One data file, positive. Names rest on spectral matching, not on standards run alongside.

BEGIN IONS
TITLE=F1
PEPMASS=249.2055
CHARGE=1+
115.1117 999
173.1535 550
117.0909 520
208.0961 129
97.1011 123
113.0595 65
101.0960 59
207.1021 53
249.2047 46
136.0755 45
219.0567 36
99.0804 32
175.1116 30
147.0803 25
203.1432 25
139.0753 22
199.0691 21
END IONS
C13H29O4+; most likely C13H28O4 as [M+H]+. No structure assigned. Class: Organooxygen compounds. Estimated probability 0.96. RT 226 s.
Possible structures for C13H28O4 [M+H]+ (probability): Tri(propylene glycol) butyl ether, CCCCOCC(C)OCC(C)OCC(C)O: 0.30; 2-[2-(2-butoxypropoxy)propoxy]propan-1-ol, CCCCOC(C)COC(C)COC(C)CO: 0.08; 1-[1-(2-butoxypropoxy)propan-2-yloxy]propan-2-ol, CCCCOC(C)COCC(C)OCC(C)O: 0.04; none of these: 0.58
Peak formulas, by exact mass: 249.2047 C13H29O4+ (precursor); 173.1535 C10H21O2+ loss of C3H8O2; 117.0909 C6H13O2+; 115.1117 C7H15O+; 113.0595 C6H9O2+; 101.0960 C6H13O+; 97.1011 C7H13+

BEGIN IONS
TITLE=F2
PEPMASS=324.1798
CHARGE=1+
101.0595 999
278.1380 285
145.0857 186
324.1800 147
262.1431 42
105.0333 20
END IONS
Ion formula C17H26NO5+; adduct and structure open. Estimated probability 0.99. RT 242 s.
Peak formulas, by exact mass: 324.1800 C17H26NO5+ (precursor); 278.1380 C15H20NO4+ loss of C2H6O; 262.1431 C15H20NO3+ loss of C2H6O2; 145.0857 C7H13O3+; 101.0595 C5H9O2+

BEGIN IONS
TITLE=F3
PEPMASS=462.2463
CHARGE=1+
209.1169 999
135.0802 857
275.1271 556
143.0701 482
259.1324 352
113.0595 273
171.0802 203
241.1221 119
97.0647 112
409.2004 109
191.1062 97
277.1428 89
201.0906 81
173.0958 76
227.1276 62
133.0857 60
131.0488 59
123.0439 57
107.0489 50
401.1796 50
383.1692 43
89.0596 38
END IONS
C25H36NO7+; most likely C25H32O7 as [M+NH4]+. No structure assigned. Class: Benzene and substituted derivatives. Estimated probability 0.95. RT 228 s.
Peak formulas, by exact mass: 409.2004 C25H29O5+ loss of 2 H2O + NH3; 277.1428 C16H21O4+; 275.1271 C16H19O4+; 259.1324 C16H19O3+; 241.1221 C16H17O2+; 227.1276 C12H19O4+; 209.1169 C12H17O3+; 201.0906 C13H13O2+; 191.1062 C12H15O2+; 173.0958 C12H13O+; 171.0802 C12H11O+; 143.0701 C7H11O3+; 135.0802 C9H11O+; 131.0488 C9H7O+; 123.0439 C7H7O2+; 113.0595 C6H9O2+; 107.0489 C7H7O+; 97.0647 C6H9O+

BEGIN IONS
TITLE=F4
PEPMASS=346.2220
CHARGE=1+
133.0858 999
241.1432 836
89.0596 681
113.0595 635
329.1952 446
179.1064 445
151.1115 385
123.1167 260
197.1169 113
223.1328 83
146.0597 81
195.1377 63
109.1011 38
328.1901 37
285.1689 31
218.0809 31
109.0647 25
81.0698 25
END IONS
C17H32NO6+; most likely C17H28O6 as [M+NH4]+. No structure assigned. Estimated probability 0.81. RT 255 s.
Peak formulas, by exact mass: 329.1952 C17H29O6+ loss of NH3; 241.1432 C13H21O4+; 197.1169 C11H17O3+; 195.1377 C12H19O2+; 179.1064 C11H15O2+; 151.1115 C10H15O+; 133.0858 C6H13O3+; 123.1167 C9H15+; 113.0595 C6H9O2+; 89.0596 C4H9O2+

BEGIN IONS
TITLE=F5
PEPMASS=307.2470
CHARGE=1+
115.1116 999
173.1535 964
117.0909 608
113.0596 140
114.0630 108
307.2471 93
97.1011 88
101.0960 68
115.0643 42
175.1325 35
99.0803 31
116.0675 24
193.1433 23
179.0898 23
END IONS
C16H35O5+; most likely C16H34O5 as [M+H]+. No structure assigned. Class: Organooxygen compounds. Estimated probability 0.96. RT 251 s.
Peak formulas, by exact mass: 307.2471 C16H35O5+ (precursor); 173.1535 C10H21O2+; 117.0909 C6H13O2+; 115.1116 C7H15O+; 113.0596 C6H9O2+; 101.0960 C6H13O+; 97.1011 C7H13+

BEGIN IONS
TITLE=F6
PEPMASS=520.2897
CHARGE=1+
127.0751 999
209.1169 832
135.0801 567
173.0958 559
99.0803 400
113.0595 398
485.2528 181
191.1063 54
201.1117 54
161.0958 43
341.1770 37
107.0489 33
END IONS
C28H42NO8+; most likely C28H38O8 as [M+NH4]+. No structure assigned. Class: Benzene and substituted derivatives. Estimated probability 0.99. RT 242 s.
Peak formulas, by exact mass: 485.2528 C28H37O7+ loss of H2O + NH3; 209.1169 C12H17O3+; 201.1117 C10H17O4+; 191.1063 C12H15O2+; 173.0958 C12H13O+; 161.0958 C11H13O+; 135.0801 C9H11O+; 127.0751 C7H11O2+; 113.0595 C6H9O2+; 99.0803 C6H11O+

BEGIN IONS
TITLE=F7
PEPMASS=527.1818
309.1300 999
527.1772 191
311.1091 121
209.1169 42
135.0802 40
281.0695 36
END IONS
No annotation. RT 235 s.

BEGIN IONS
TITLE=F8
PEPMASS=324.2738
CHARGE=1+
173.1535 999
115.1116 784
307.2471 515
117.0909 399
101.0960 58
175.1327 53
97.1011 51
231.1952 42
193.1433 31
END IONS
C16H38NO5+; most likely C16H34O5 as [M+NH4]+. No structure assigned. Class: Organooxygen compounds. Estimated probability 0.99. RT 251 s.
Possible structures for C16H34O5 [M+NH4]+ (probability): CCCCOCC(C)OCC(C)OCC(C)OCC(C)O: 0.45; 3-[3-[3-(3-butoxypropoxy)propoxy]propoxy]propan-1-ol, CCCCOCCCOCCCOCCCOCCCO: 0.16; 2-[2-[2-(2-butoxypropoxy)propoxy]propoxy]propan-1-ol, CCCCOC(C)COC(C)COC(C)COC(C)CO: 0.04; none of these: 0.35
Peak formulas, by exact mass: 307.2471 C16H35O5+ loss of NH3; 231.1952 C13H27O3+ loss of C3H11NO2; 175.1327 C9H19O3+; 173.1535 C10H21O2+; 117.0909 C6H13O2+; 115.1116 C7H15O+; 101.0960 C6H13O+; 97.1011 C7H13+

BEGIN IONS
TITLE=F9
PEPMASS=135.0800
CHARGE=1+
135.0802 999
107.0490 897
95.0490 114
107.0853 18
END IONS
Ion formula C9H11O+; adduct and structure open. Class: Phenol ethers. Estimated probability 1.00. RT 244 s.
Peak formulas, by exact mass: 135.0802 C9H11O+ (precursor); 107.0490 C7H7O+ loss of C2H4; 95.0490 C6H7O+ loss of C3H4

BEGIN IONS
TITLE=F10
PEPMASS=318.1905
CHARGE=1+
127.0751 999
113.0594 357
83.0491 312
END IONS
C15H28NO6+; most likely C15H24O6 as [M+NH4]+. No structure assigned. Estimated probability 0.97. RT 252 s.
Possible structures for C15H24O6 [M+NH4]+ (probability): C=C(C)C(=O)OCCOCCOCCOC(=O)C(C)=CC (in silico): 0.21; none of these: 0.79
Peak formulas, by exact mass: 127.0751 C7H11O2+; 113.0594 C6H9O2+; 83.0491 C5H7O+

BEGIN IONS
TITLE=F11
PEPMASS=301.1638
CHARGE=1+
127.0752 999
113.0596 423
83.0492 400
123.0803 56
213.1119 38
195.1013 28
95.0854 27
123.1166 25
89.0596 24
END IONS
C15H25O6+; most likely C15H24O6 as [M+H]+. No structure assigned. Estimated probability 0.90. RT 254 s.
Possible structures for C15H24O6 [M+H]+ (probability): C=C(C)C(=O)OCCOCCOCCOC(=O)C(C)=CC (in silico): 0.20; none of these: 0.80
Peak formulas, by exact mass: 127.0752 C7H11O2+; 123.0803 C8H11O+; 113.0596 C6H9O2+; 83.0492 C5H7O+

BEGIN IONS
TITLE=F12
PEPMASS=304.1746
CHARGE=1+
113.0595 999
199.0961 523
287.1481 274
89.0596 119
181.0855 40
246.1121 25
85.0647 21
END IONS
Ion formula probably C14H26NO6+. Estimated probability 0.62. RT 211 s.
Peak formulas, by exact mass: 287.1481 C14H23O6+ loss of NH3; 199.0961 C10H15O4+; 113.0595 C6H9O2+; 89.0596 C4H9O2+

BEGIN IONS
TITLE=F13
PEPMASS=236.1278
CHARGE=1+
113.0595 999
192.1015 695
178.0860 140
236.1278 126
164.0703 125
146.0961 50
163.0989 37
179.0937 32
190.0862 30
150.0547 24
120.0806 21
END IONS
C13H18NO3+; most likely C13H17NO3 as [M+H]+. No structure assigned. Class: Benzene and substituted derivatives. Estimated probability 0.86. RT 222 s.
Possible structures for C13H17NO3 [M+H]+ (probability): CCOC(=O)c1ccc(N(C)CC(C)=O)cc1 (in silico): 0.10; none of these: 0.90
Peak formulas, by exact mass: 236.1278 C13H18NO3+ (precursor); 192.1015 C11H14NO2+ loss of C2H4O; 178.0860 C10H12NO2+ loss of C3H6O; 164.0703 C9H10NO2+ loss of C4H8O; 146.0961 C10H12N+ loss of C3H6O3; 113.0595 C6H9O2+

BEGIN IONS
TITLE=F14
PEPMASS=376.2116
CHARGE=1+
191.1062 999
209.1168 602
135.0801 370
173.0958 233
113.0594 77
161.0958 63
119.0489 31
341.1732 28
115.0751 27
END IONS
Neutral formula C21H26O5 ([M+NH4]+); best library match Bisphenol A (2,3-dihydroxypropyl) glycidyl ether, SMILES CC(C)(c1ccc(OCC(O)CO)cc1)c1ccc(OCC2CO2)cc1. RT 223 s.
Peak formulas, by exact mass: 209.1168 C12H17O3+ (*C(C)(C)c1ccc(OCC(O)CO)cc1); 191.1062 C12H15O2+ (*C(C)(C)c1ccc(OCC2CO2)cc1); 173.0958 C12H13O+; 161.0958 C11H13O+; 135.0801 C9H11O+

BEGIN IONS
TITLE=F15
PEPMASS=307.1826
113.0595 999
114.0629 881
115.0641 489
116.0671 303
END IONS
No annotation. RT 236 s.

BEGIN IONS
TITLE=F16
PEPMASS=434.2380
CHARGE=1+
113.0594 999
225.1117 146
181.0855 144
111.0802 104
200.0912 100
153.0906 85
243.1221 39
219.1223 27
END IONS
C20H36NO9+; most likely C20H32O9 as [M+NH4]+. No structure assigned. Estimated probability 0.98. RT 209 s.
Peak formulas, by exact mass: 225.1117 C12H17O4+; 200.0912 C9H14NO4+; 181.0855 C10H13O3+; 153.0906 C9H13O2+; 113.0594 C6H9O2+; 111.0802 C7H11O+

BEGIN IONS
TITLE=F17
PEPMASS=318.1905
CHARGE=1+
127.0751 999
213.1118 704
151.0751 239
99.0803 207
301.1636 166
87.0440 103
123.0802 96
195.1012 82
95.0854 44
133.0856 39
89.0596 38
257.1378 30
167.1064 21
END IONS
Ion formula C15H28NO6+; adduct and structure open. Estimated probability 0.95. RT 210 s.
Peak formulas, by exact mass: 301.1636 C15H25O6+ loss of NH3; 213.1118 C11H17O4+; 151.0751 C9H11O2+; 127.0751 C7H11O2+; 123.0802 C8H11O+; 99.0803 C6H11O+; 95.0854 C7H11+; 87.0440 C4H7O2+

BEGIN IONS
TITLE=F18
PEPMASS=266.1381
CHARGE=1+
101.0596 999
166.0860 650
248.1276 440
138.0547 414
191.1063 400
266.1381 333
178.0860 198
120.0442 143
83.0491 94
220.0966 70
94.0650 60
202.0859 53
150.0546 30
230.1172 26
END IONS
Ion formula C14H20NO4+; adduct and structure open. Class: Benzene and substituted derivatives. Estimated probability 1.00. RT 220 s.
Peak formulas, by exact mass: 266.1381 C14H20NO4+ (precursor); 248.1276 C14H18NO3+ loss of H2O; 220.0966 C12H14NO3+ loss of C2H6O; 202.0859 C12H12NO2+ loss of C2H8O2; 191.1063 C12H15O2+ loss of C2H5NO2; 178.0860 C10H12NO2+ loss of C4H8O2; 166.0860 C9H12NO2+; 138.0547 C7H8NO2+; 120.0442 C7H6NO+; 101.0596 C5H9O2+; 94.0650 C6H8N+; 83.0491 C5H7O+

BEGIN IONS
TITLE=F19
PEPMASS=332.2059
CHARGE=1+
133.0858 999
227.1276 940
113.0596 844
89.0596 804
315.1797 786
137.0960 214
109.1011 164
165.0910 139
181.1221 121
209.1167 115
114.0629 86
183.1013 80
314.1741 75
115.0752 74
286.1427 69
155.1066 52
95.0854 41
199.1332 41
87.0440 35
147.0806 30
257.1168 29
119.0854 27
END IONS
Ion formula probably C16H30NO6+. Estimated probability 0.81. RT 234 s.
Peak formulas, by exact mass: 315.1797 C16H27O6+ loss of NH3; 227.1276 C12H19O4+; 199.1332 C11H19O3+; 183.1013 C10H15O3+; 181.1221 C11H17O2+; 165.0910 C10H13O2+; 155.1066 C9H15O2+; 137.0960 C9H13O+; 133.0858 C6H13O3+; 115.0752 C6H11O2+; 113.0596 C6H9O2+; 109.1011 C8H13+; 95.0854 C7H11+; 89.0596 C4H9O2+

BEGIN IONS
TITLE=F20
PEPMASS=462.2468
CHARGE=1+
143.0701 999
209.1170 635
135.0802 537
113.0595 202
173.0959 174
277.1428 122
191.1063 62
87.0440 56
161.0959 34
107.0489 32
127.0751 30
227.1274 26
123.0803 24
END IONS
C25H36NO7+; most likely C25H32O7 as [M+NH4]+. No structure assigned. Class: Benzene and substituted derivatives. Estimated probability 0.99. RT 254 s.
Possible structures for C25H32O7 [M+NH4]+ (probability): C=C(C)C(=O)OCC(O)COc1ccc(C(C)(C)c2ccc(OCC(O)CO)cc2)cc1 (in silico): 0.23; none of these: 0.77
Peak formulas, by exact mass: 277.1428 C16H21O4+; 209.1170 C12H17O3+; 191.1063 C12H15O2+; 173.0959 C12H13O+; 143.0701 C7H11O3+; 135.0802 C9H11O+; 113.0595 C6H9O2+; 87.0440 C4H7O2+

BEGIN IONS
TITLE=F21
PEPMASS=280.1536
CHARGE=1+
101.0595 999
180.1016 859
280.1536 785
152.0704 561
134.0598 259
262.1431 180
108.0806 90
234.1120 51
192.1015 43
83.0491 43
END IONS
Ion formula C15H22NO4+; adduct and structure open. Class: Benzene and substituted derivatives. Estimated probability 0.99. RT 241 s.
Peak formulas, by exact mass: 280.1536 C15H22NO4+ (precursor); 262.1431 C15H20NO3+ loss of H2O; 234.1120 C13H16NO3+ loss of C2H6O; 192.1015 C11H14NO2+ loss of C4H8O2; 180.1016 C10H14NO2+; 152.0704 C8H10NO2+; 134.0598 C8H8NO+; 108.0806 C7H10N+; 101.0595 C5H9O2+; 83.0491 C5H7O+

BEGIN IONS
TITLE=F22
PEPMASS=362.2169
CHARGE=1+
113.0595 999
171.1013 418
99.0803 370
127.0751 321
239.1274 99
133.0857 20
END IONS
C17H32NO7+; most likely C17H28O7 as [M+NH4]+. No structure assigned. Estimated probability 1.00. RT 225 s.
Peak formulas, by exact mass: 171.1013 C9H15O3+; 127.0751 C7H11O2+; 113.0595 C6H9O2+; 99.0803 C6H11O+

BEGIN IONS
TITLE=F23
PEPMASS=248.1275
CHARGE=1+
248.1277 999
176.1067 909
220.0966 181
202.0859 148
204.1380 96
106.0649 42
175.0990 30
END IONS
C14H18NO3+; most likely C14H17NO3 as [M+H]+. No structure assigned. Estimated probability 0.97. RT 238 s.
Possible structures for C14H17NO3 [M+H]+ (probability): ethyl 4-(cyclobutanecarbonylamino)benzoate, CCOC(=O)c1ccc(NC(=O)C2CCC2)cc1: 0.36; ethyl 1,3-dimethyl-2-oxo-3,4-dihydroquinoline-6-carboxylate, CCOC(=O)c1ccc2c(c1)CC(C)C(=O)N2C: 0.05; ethyl 4-(4-methyl-2-oxopyrrolidin-1-yl)benzoate, CCOC(=O)c1ccc(N2CC(C)CC2=O)cc1: 0.04; none of these: 0.55
Peak formulas, by exact mass: 248.1277 C14H18NO3+ (precursor); 220.0966 C12H14NO3+ loss of C2H4; 204.1380 C13H18NO+ loss of CO2; 202.0859 C12H12NO2+ loss of C2H6O; 176.1067 C11H14NO+ loss of C3H4O2; 106.0649 C7H8N+

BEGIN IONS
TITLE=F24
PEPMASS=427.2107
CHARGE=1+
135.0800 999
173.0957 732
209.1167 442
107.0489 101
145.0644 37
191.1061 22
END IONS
Ion formula C25H31O6+; adduct and structure open. Class: Benzene and substituted derivatives. Estimated probability 0.98. RT 245 s.
Peak formulas, by exact mass: 209.1167 C12H17O3+; 173.0957 C12H13O+; 135.0800 C9H11O+; 107.0489 C7H7O+

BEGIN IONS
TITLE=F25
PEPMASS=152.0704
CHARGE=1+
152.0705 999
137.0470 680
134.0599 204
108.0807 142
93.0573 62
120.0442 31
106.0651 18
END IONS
Ion formula C8H10NO2+; adduct and structure open. Class: Benzene and substituted derivatives. Possibly formed in the source. Estimated probability 1.00. RT 220 s.
Peak formulas, by exact mass: 152.0705 C8H10NO2+ (precursor); 137.0470 C7H7NO2+•; 134.0599 C8H8NO+ loss of H2O; 120.0442 C7H6NO+ loss of CH4O; 108.0807 C7H10N+ loss of CO2

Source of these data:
Source: Homo sapiens
Mass spectrometer: Q Exactive
This injection: material: tooth powder; clinical group: no disease reported; extract: methanol-water (1:1); method: C18 reverse phase, ESI positive, Q Exactive
Data set: phase2 1000 teeth
